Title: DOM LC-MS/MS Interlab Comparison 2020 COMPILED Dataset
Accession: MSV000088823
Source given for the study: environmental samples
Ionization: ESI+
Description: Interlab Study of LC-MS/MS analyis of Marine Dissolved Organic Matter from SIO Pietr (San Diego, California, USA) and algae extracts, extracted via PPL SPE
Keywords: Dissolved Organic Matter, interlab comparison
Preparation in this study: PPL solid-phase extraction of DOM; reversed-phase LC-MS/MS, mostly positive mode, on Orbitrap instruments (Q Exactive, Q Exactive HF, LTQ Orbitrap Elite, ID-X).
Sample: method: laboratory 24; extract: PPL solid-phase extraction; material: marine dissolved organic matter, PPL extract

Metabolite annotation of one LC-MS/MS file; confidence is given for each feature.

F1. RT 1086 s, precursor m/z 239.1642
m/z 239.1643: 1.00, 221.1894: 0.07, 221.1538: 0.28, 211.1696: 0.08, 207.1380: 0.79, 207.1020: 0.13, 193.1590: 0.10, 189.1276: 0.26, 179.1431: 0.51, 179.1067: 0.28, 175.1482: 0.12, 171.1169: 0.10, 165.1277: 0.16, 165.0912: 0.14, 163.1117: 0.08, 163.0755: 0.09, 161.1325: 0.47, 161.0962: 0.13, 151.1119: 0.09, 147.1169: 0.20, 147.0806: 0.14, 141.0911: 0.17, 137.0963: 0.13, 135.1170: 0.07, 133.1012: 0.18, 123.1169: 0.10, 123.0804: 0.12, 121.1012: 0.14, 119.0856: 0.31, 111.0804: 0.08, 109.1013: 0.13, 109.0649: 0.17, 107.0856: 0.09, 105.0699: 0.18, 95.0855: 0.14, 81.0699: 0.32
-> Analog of Methyl jasmonate (CCC=CCC1C(=O)CCC1CC(=O)OC); mass difference +14.0157, +CH2. So [M+H]+ of C14H22O3. The link is tentative.
Peak formulas, by exact mass: 81.0699: C6H9+ | 95.0855: C7H11+ | 105.0699: C8H9+ | 107.0856: C8H11+ | 109.0649: C7H9O+ | 109.1013: C8H13+ | 111.0804: C7H11O+ | 119.0856: C9H11+ | 121.1012: C9H13+ | 123.0804: C8H11O+ | 123.1169: C9H15+ | 133.1012: C10H13+ | 135.1170: C10H15+ | 137.0963: C9H13O+ | 147.1169: C11H15+ | 151.1119: C10H15O+ | 161.1325: C12H17+ | 163.1117: C11H15O+ | 165.0912: C10H13O2+ | 165.1277: C11H17O+ | 175.1482: C13H19+ | 179.1067: C11H15O2+ | 179.1431: C12H19O+ | 189.1276: C13H17O+ | 207.1380: C13H19O2+ | 221.1538: C14H21O2+ | 239.1643: C14H23O3+ (precursor)

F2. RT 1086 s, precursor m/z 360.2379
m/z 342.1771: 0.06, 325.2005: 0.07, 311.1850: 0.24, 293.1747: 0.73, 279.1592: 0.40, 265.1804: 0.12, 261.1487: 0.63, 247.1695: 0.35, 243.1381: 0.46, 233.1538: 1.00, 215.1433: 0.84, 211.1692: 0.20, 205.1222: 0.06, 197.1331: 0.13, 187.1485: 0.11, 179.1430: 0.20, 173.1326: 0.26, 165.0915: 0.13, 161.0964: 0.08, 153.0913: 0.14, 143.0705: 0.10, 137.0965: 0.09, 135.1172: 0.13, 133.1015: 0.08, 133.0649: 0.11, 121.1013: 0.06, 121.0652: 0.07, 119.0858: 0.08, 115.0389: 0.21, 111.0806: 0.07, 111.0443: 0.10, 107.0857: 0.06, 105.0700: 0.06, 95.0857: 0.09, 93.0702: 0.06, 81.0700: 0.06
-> Ion C18H34NO6+, likely [M+NH4]+ of C18H30O6; structure open.
Peak formulas, by exact mass: 81.0700: C6H9+ | 93.0702: C7H9+ | 95.0857: C7H11+ | 105.0700: C8H9+ | 107.0857: C8H11+ | 111.0443: C6H7O2+ | 111.0806: C7H11O+ | 115.0389: C5H7O3+ | 119.0858: C9H11+ | 121.0652: C8H9O+ | 121.1013: C9H13+ | 133.0649: C9H9O+ | 133.1015: C10H13+ | 135.1172: C10H15+ | 137.0965: C9H13O+ | 143.0705: C7H11O3+ | 153.0913: C9H13O2+ | 161.0964: C11H13O+ | 165.0915: C10H13O2+ | 173.1326: C13H17+ | 179.1430: C12H19O+ | 187.1485: C14H19+ | 197.1331: C15H17+ | 211.1692: C13H23O2+ | 215.1433: C15H19O+ | 233.1538: C15H21O2+ | 243.1381: C16H19O2+ | 247.1695: C16H23O2+ | 261.1487: C16H21O3+ | 265.1804: C16H25O3+ | 279.1592: C16H23O4+ | 293.1747: C17H25O4+ | 311.1850: C17H27O5+ | 325.2005: C18H29O5+

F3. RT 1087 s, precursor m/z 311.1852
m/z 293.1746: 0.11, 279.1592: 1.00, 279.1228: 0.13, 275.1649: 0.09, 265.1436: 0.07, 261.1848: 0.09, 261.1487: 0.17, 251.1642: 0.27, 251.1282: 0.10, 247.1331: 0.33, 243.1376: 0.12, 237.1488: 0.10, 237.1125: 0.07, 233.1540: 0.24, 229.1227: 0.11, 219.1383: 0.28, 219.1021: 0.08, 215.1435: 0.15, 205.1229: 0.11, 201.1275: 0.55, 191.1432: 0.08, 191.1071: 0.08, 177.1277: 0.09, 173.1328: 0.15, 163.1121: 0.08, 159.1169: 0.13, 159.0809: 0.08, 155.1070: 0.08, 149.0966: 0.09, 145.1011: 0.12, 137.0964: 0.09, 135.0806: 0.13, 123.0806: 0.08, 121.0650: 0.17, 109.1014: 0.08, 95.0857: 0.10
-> Composition C17H27O5+; not identified further.
Peak formulas, by exact mass: 95.0857: C7H11+ | 109.1014: C8H13+ | 121.0650: C8H9O+ | 123.0806: C8H11O+ | 135.0806: C9H11O+ | 137.0964: C9H13O+ | 145.1011: C11H13+ | 149.0966: C10H13O+ | 155.1070: C9H15O2+ | 159.0809: C11H11O+ | 159.1169: C12H15+ | 163.1121: C11H15O+ | 173.1328: C13H17+ | 177.1277: C12H17O+ | 191.1071: C12H15O2+ | 191.1432: C13H19O+ | 201.1275: C14H17O+ | 205.1229: C13H17O2+ | 215.1435: C15H19O+ | 219.1383: C14H19O2+ | 229.1227: C15H17O2+ | 233.1540: C15H21O2+ | 237.1125: C13H17O4+ | 237.1488: C14H21O3+ | 243.1376: C16H19O2+ | 247.1331: C15H19O3+ | 251.1282: C14H19O4+ | 251.1642: C15H23O3+ | 261.1487: C16H21O3+ | 265.1436: C15H21O4+ | 275.1649: C17H23O3+ | 279.1592: C16H23O4+ | 293.1746: C17H25O4+

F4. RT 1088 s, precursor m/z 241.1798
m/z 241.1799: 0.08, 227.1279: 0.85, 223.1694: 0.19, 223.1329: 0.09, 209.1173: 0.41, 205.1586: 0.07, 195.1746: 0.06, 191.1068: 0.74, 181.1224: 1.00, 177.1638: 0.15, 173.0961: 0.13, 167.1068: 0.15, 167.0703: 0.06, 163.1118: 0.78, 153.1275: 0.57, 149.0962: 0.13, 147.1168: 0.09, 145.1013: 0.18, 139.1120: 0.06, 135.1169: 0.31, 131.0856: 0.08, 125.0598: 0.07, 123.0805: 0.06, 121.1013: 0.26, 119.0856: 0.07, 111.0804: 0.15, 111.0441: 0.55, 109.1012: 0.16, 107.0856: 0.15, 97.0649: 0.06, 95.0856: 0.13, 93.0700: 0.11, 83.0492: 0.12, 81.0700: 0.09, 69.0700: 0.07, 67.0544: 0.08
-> Composition C14H25O3+; not identified further.
Peak formulas, by exact mass: 67.0544: C5H7+ | 69.0700: C5H9+ | 81.0700: C6H9+ | 83.0492: C5H7O+ | 93.0700: C7H9+ | 95.0856: C7H11+ | 97.0649: C6H9O+ | 107.0856: C8H11+ | 109.1012: C8H13+ | 111.0441: C6H7O2+ | 111.0804: C7H11O+ | 119.0856: C9H11+ | 121.1013: C9H13+ | 123.0805: C8H11O+ | 125.0598: C7H9O2+ | 131.0856: C10H11+ | 135.1169: C10H15+ | 139.1120: C9H15O+ | 145.1013: C11H13+ | 147.1168: C11H15+ | 153.1275: C10H17O+ | 163.1118: C11H15O+ | 167.1068: C10H15O2+ | 177.1638: C13H21+ | 181.1224: C11H17O2+ | 195.1746: C13H23O+ | 205.1586: C14H21O+ | 223.1694: C14H23O2+ | 241.1799: C14H25O3+ (precursor)

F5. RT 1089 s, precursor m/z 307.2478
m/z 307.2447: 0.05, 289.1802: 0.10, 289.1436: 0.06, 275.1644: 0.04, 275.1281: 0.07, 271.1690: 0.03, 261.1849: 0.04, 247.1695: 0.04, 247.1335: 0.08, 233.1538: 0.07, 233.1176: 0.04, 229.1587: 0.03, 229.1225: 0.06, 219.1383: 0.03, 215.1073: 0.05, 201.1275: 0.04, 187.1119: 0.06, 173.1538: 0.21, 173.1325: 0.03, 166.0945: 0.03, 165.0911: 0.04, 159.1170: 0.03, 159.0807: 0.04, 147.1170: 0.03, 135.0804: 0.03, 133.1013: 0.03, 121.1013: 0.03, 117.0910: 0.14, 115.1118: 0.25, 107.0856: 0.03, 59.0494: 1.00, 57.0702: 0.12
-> Ion C16H35O5+, likely [M+H]+ of C16H34O5; structure open. Class: Organooxygen compounds.
Candidates for C16H34O5 [M+H]+, with the chance of each: 3-[3-[3-(3-butoxypropoxy)propoxy]propoxy]propan-1-ol, CCCCOCCCOCCCOCCCOCCCO 23% | CCCCOCC(C)OCC(C)OCC(C)OCC(C)O 13% | none of these 64%
Peak formulas, by exact mass: 57.0702: C4H9+ | 59.0494: C3H7O+ | 115.1118: C7H15O+ | 117.0910: C6H13O2+ | 173.1538: C10H21O2+ | 307.2447: C16H35O5+ (precursor)

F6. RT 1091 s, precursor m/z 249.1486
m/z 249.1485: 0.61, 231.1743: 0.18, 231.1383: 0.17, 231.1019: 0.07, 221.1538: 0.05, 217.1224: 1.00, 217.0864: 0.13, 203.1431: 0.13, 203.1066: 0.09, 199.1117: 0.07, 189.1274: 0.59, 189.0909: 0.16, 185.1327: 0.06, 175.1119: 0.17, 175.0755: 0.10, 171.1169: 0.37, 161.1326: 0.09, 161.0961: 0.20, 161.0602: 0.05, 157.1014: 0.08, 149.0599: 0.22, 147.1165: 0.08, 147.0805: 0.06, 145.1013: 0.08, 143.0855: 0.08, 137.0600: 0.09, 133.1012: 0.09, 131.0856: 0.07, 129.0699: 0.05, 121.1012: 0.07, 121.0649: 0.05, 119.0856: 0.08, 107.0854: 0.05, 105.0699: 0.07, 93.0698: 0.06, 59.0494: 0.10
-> Level 3: related to the [M+H]+ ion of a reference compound, CC1C(=O)OC2C1CCC1(C)C(=O)C(=O)C(O)C(C)C21, with -O2 (-31.9898 Da). Ion C15H21O3+, neutral C15H20O3. The formula is firmer than the structure.
Peak formulas, by exact mass: 93.0698: C7H9+ | 105.0699: C8H9+ | 107.0854: C8H11+ | 119.0856: C9H11+ | 121.1012: C9H13+ | 129.0699: C10H9+ | 131.0856: C10H11+ | 133.1012: C10H13+ | 143.0855: C11H11+ | 145.1013: C11H13+ | 147.0805: C10H11O+ | 147.1165: C11H15+ | 157.1014: C12H13+ | 161.0961: C11H13O+ | 161.1326: C12H17+ | 171.1169: C13H15+ | 175.0755: C11H11O2+ | 175.1119: C12H15O+ | 185.1327: C14H17+ | 189.0909: C12H13O2+ | 189.1274: C13H17O+ | 199.1117: C14H15O+ | 203.1431: C14H19O+ | 217.1224: C14H17O2+ | 231.1383: C15H19O2+ | 249.1485: C15H21O3+ (precursor)

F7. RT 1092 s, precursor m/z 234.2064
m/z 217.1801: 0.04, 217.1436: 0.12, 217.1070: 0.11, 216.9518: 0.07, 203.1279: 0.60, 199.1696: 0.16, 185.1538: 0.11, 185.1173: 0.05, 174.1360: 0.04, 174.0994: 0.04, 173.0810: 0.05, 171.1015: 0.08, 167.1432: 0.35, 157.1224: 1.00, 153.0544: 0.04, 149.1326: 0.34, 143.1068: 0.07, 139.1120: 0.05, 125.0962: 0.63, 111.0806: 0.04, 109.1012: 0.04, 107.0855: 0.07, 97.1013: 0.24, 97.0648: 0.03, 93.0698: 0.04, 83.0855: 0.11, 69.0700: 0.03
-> Ion C12H28NO3+, likely [M+NH4]+ of C12H24O3; structure open.
Peak formulas, by exact mass: 83.0855: C6H11+ | 97.1013: C7H13+ | 107.0855: C8H11+ | 111.0806: C7H11O+ | 125.0962: C8H13O+ | 139.1120: C9H15O+ | 149.1326: C11H17+ | 157.1224: C9H17O2+ | 167.1432: C11H19O+ | 185.1538: C11H21O2+ | 199.1696: C12H23O2+

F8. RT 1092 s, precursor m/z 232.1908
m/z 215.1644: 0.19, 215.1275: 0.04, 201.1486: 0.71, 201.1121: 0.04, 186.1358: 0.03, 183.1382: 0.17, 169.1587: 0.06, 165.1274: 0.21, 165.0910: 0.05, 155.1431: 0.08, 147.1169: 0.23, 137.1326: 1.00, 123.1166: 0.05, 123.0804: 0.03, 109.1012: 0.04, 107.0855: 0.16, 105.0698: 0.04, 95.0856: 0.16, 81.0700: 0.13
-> Composition C12H26NO3+; not identified further.
Peak formulas, by exact mass: 81.0700: C6H9+ | 95.0856: C7H11+ | 105.0698: C8H9+ | 107.0855: C8H11+ | 123.1166: C9H15+ | 137.1326: C10H17+ | 147.1169: C11H15+ | 155.1431: C10H19O+ | 165.1274: C11H17O+ | 169.1587: C11H21O+ | 183.1382: C11H19O2+ | 201.1486: C11H21O3+ | 215.1644: C12H23O3+

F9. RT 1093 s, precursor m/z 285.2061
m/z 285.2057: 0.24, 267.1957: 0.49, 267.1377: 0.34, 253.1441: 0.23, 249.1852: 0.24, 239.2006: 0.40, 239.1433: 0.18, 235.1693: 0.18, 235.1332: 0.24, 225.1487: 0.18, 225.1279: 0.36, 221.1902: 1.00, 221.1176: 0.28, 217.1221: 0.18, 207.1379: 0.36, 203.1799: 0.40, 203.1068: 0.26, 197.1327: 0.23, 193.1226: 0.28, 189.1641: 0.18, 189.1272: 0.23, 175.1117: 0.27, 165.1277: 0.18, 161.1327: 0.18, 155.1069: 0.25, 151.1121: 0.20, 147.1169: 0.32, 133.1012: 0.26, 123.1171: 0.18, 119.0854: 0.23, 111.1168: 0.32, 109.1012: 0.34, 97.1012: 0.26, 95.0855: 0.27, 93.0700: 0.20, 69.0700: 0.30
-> Composition C16H29O4+; not identified further.
Peak formulas, by exact mass: 69.0700: C5H9+ | 93.0700: C7H9+ | 95.0855: C7H11+ | 97.1012: C7H13+ | 109.1012: C8H13+ | 111.1168: C8H15+ | 119.0854: C9H11+ | 123.1171: C9H15+ | 133.1012: C10H13+ | 147.1169: C11H15+ | 151.1121: C10H15O+ | 155.1069: C9H15O2+ | 165.1277: C11H17O+ | 189.1272: C13H17O+ | 189.1641: C14H21+ | 197.1327: C15H17+ | 203.1799: C15H23+ | 207.1379: C13H19O2+ | 221.1902: C15H25O+ | 225.1487: C13H21O3+ | 235.1693: C15H23O2+ | 239.2006: C15H27O2+ | 249.1852: C16H25O2+ | 267.1957: C16H27O3+ | 285.2057: C16H29O4+ (precursor)

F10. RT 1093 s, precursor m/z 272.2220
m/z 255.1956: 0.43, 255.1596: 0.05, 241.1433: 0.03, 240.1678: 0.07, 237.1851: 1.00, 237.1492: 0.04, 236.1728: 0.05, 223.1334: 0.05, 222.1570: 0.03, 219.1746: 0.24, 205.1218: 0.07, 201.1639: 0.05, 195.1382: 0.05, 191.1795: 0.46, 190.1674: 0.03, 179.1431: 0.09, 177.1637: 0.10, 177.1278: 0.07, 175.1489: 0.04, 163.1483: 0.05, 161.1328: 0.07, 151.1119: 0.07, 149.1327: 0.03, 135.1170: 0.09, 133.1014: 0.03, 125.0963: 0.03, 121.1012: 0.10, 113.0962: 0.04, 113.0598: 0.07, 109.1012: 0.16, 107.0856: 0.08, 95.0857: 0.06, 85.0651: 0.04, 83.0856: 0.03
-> Composition C15H30NO3+; not identified further.
Peak formulas, by exact mass: 95.0857: C7H11+ | 107.0856: C8H11+ | 109.1012: C8H13+ | 113.0598: C6H9O2+ | 121.1012: C9H13+ | 135.1170: C10H15+ | 161.1328: C12H17+ | 163.1483: C12H19+ | 177.1278: C12H17O+ | 177.1637: C13H21+ | 179.1431: C12H19O+ | 191.1795: C14H23+ | 195.1382: C12H19O2+ | 201.1639: C15H21+ | 219.1746: C15H23O+ | 237.1851: C15H25O2+ | 255.1956: C15H27O3+

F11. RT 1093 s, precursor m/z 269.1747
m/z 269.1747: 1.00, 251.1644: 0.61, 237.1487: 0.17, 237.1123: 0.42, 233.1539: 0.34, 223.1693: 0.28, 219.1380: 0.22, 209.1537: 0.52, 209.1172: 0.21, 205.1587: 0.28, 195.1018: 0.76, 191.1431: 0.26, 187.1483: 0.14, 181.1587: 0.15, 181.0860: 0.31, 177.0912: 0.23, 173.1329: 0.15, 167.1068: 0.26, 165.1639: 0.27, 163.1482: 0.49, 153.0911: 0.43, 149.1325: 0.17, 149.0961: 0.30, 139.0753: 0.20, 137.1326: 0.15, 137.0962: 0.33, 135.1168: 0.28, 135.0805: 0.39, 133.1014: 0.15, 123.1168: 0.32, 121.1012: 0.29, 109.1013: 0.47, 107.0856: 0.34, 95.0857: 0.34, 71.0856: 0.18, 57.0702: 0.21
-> Composition C15H25O4+; not identified further.
Peak formulas, by exact mass: 57.0702: C4H9+ | 71.0856: C5H11+ | 95.0857: C7H11+ | 107.0856: C8H11+ | 109.1013: C8H13+ | 121.1012: C9H13+ | 123.1168: C9H15+ | 133.1014: C10H13+ | 135.0805: C9H11O+ | 135.1168: C10H15+ | 137.0962: C9H13O+ | 137.1326: C10H17+ | 139.0753: C8H11O2+ | 149.0961: C10H13O+ | 149.1325: C11H17+ | 153.0911: C9H13O2+ | 163.1482: C12H19+ | 165.1639: C12H21+ | 167.1068: C10H15O2+ | 173.1329: C13H17+ | 181.0860: C10H13O3+ | 181.1587: C12H21O+ | 187.1483: C14H19+ | 191.1431: C13H19O+ | 195.1018: C11H15O3+ | 205.1587: C14H21O+ | 209.1172: C12H17O3+ | 209.1537: C13H21O2+ | 219.1380: C14H19O2+ | 223.1693: C14H23O2+ | 233.1539: C15H21O2+ | 237.1487: C14H21O3+ | 251.1644: C15H23O3+ | 269.1747: C15H25O4+ (precursor)

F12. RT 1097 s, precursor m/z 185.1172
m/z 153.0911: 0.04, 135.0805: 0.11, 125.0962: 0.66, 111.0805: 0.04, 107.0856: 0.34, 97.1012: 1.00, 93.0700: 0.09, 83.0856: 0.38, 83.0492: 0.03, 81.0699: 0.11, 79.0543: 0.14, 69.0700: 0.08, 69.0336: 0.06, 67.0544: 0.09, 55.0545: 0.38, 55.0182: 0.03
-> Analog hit: Azelaic acid | O=C(O)CCCCCCCC(=O)O | [M+H-H2O]+ | delta +14.0157 | +CH2. That gives C10H17O3+. Probably one more CH2 (methylated form or homolog); the site is not known. The link is tentative.
Peak formulas, by exact mass: 55.0182: C3H3O+ | 55.0545: C4H7+ | 67.0544: C5H7+ | 69.0336: C4H5O+ | 69.0700: C5H9+ | 79.0543: C6H7+ | 81.0699: C6H9+ | 83.0492: C5H7O+ | 83.0856: C6H11+ | 93.0700: C7H9+ | 97.1012: C7H13+ | 107.0856: C8H11+ | 111.0805: C7H11O+ | 125.0962: C8H13O+ | 135.0805: C9H11O+

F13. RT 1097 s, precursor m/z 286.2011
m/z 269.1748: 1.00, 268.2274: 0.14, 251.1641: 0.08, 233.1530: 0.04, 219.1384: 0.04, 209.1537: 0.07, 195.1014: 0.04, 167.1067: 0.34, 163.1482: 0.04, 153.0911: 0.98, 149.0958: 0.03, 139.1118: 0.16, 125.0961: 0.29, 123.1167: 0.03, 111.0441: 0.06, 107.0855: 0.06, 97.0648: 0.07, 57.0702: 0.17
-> Composition C15H28NO4+; not identified further.
Peak formulas, by exact mass: 57.0702: C4H9+ | 97.0648: C6H9O+ | 107.0855: C8H11+ | 111.0441: C6H7O2+ | 125.0961: C8H13O+ | 139.1118: C9H15O+ | 153.0911: C9H13O2+ | 167.1067: C10H15O2+ | 209.1537: C13H21O2+ | 233.1530: C15H21O2+ | 251.1641: C15H23O3+ | 269.1748: C15H25O4+

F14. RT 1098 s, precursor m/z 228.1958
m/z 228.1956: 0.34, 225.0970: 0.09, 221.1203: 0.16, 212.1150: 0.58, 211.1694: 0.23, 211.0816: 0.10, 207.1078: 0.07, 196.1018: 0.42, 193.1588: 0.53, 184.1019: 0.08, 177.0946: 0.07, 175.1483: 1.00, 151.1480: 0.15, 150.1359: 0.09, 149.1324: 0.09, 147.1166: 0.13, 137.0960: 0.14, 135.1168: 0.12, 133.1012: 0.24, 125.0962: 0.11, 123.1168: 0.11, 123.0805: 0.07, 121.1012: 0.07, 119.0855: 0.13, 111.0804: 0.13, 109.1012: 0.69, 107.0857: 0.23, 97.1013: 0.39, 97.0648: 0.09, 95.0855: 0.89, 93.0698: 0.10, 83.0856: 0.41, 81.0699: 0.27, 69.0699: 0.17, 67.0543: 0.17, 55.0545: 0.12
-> Composition C13H26NO2+; not identified further. Class: Fatty Acyls.
Peak formulas, by exact mass: 55.0545: C4H7+ | 67.0543: C5H7+ | 69.0699: C5H9+ | 81.0699: C6H9+ | 83.0856: C6H11+ | 93.0698: C7H9+ | 95.0855: C7H11+ | 97.0648: C6H9O+ | 97.1013: C7H13+ | 107.0857: C8H11+ | 109.1012: C8H13+ | 111.0804: C7H11O+ | 119.0855: C9H11+ | 121.1012: C9H13+ | 123.0805: C8H11O+ | 123.1168: C9H15+ | 125.0962: C8H13O+ | 133.1012: C10H13+ | 135.1168: C10H15+ | 147.1166: C11H15+ | 149.1324: C11H17+ | 151.1480: C11H19+ | 175.1483: C13H19+ | 193.1588: C13H21O+ | 211.1694: C13H23O2+ | 228.1956: C13H26NO2+ (precursor)

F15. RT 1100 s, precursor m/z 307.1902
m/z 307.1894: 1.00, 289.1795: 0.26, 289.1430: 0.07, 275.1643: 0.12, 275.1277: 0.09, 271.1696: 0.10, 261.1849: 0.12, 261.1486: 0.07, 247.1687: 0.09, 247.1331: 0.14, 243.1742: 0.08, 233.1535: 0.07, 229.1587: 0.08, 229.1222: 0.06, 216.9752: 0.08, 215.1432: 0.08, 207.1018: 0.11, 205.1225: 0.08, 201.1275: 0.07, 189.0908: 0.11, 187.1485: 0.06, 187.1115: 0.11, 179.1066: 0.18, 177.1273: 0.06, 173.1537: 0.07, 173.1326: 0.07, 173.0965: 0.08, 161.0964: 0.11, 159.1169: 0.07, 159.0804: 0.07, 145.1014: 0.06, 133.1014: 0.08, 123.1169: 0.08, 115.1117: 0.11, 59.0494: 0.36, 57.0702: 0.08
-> Composition C18H27O4+; not identified further.
Peak formulas, by exact mass: 57.0702: C4H9+ | 59.0494: C3H7O+ | 115.1117: C7H15O+ | 123.1169: C9H15+ | 133.1014: C10H13+ | 145.1014: C11H13+ | 159.0804: C11H11O+ | 159.1169: C12H15+ | 161.0964: C11H13O+ | 173.0965: C12H13O+ | 173.1326: C13H17+ | 173.1537: C10H21O2+ | 177.1273: C12H17O+ | 179.1066: C11H15O2+ | 187.1115: C13H15O+ | 187.1485: C14H19+ | 189.0908: C12H13O2+ | 201.1275: C14H17O+ | 205.1225: C13H17O2+ | 207.1018: C12H15O3+ | 215.1432: C15H19O+ | 229.1222: C15H17O2+ | 229.1587: C16H21O+ | 233.1535: C15H21O2+ | 243.1742: C17H23O+ | 247.1331: C15H19O3+ | 247.1687: C16H23O2+ | 261.1486: C16H21O3+ | 261.1849: C17H25O2+ | 271.1696: C18H23O2+ | 275.1643: C17H23O3+ | 289.1795: C18H25O3+ | 307.1894: C18H27O4+ (precursor)

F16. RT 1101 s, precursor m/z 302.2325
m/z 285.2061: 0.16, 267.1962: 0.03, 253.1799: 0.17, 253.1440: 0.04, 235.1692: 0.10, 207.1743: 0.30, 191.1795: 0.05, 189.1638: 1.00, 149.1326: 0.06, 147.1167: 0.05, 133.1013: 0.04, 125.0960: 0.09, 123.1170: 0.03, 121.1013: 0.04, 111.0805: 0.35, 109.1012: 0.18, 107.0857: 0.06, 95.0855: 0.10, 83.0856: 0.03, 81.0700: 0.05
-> Composition C16H32NO4+; not identified further.
Peak formulas, by exact mass: 81.0700: C6H9+ | 95.0855: C7H11+ | 107.0857: C8H11+ | 109.1012: C8H13+ | 111.0805: C7H11O+ | 125.0960: C8H13O+ | 147.1167: C11H15+ | 149.1326: C11H17+ | 189.1638: C14H21+ | 191.1795: C14H23+ | 207.1743: C14H23O+ | 235.1692: C15H23O2+ | 253.1799: C15H25O3+ | 285.2061: C16H29O4+

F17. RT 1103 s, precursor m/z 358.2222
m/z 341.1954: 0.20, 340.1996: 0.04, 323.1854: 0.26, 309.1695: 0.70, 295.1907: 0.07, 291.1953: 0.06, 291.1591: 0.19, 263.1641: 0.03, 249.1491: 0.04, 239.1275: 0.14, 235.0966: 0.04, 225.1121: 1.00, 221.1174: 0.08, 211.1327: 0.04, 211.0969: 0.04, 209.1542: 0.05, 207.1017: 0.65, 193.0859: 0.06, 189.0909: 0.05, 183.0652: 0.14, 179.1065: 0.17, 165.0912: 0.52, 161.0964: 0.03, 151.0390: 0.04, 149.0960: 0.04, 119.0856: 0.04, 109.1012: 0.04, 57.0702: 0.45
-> Ion C18H32NO6+, likely [M+NH4]+ of C18H28O6; structure open.
Peak formulas, by exact mass: 57.0702: C4H9+ | 109.1012: C8H13+ | 165.0912: C10H13O2+ | 179.1065: C11H15O2+ | 183.0652: C9H11O4+ | 189.0909: C12H13O2+ | 193.0859: C11H13O3+ | 209.1542: C13H21O2+ | 211.0969: C11H15O4+ | 225.1121: C12H17O4+ | 239.1275: C13H19O4+ | 249.1491: C15H21O3+ | 291.1591: C17H23O4+ | 295.1907: C17H27O4+ | 309.1695: C17H25O5+ | 323.1854: C18H27O5+ | 341.1954: C18H29O6+

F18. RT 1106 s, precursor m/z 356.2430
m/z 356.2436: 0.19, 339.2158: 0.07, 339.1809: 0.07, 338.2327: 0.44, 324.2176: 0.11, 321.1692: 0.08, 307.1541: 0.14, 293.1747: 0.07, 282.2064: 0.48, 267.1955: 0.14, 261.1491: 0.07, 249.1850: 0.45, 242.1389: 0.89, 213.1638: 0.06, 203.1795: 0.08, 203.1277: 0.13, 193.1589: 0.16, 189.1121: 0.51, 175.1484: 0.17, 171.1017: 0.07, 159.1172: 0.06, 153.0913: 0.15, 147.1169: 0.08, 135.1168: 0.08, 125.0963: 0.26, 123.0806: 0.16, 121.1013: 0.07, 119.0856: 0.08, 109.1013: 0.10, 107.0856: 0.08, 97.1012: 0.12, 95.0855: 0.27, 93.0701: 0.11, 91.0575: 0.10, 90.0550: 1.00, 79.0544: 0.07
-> Composition C19H34NO5+; not identified further. Class: Carboxylic acids and derivatives.
Peak formulas, by exact mass: 79.0544: C6H7+ | 90.0550: C3H8NO2+ | 93.0701: C7H9+ | 95.0855: C7H11+ | 97.1012: C7H13+ | 107.0856: C8H11+ | 109.1013: C8H13+ | 119.0856: C9H11+ | 121.1013: C9H13+ | 123.0806: C8H11O+ | 125.0963: C8H13O+ | 135.1168: C10H15+ | 147.1169: C11H15+ | 153.0913: C9H13O2+ | 159.1172: C12H15+ | 171.1017: C9H15O3+ | 175.1484: C13H19+ | 189.1121: C9H17O4+ | 193.1589: C13H21O+ | 203.1277: C10H19O4+ | 203.1795: C15H23+ | 213.1638: C16H21+ | 242.1389: C12H20NO4+ | 249.1850: C16H25O2+ | 261.1491: C16H21O3+ | 267.1955: C16H27O3+ | 282.2064: C16H28NO3+ | 293.1747: C17H25O4+ | 324.2176: C18H30NO4+ | 338.2327: C19H32NO4+ | 339.2158: C19H31O5+ | 356.2436: C19H34NO5+ (precursor)
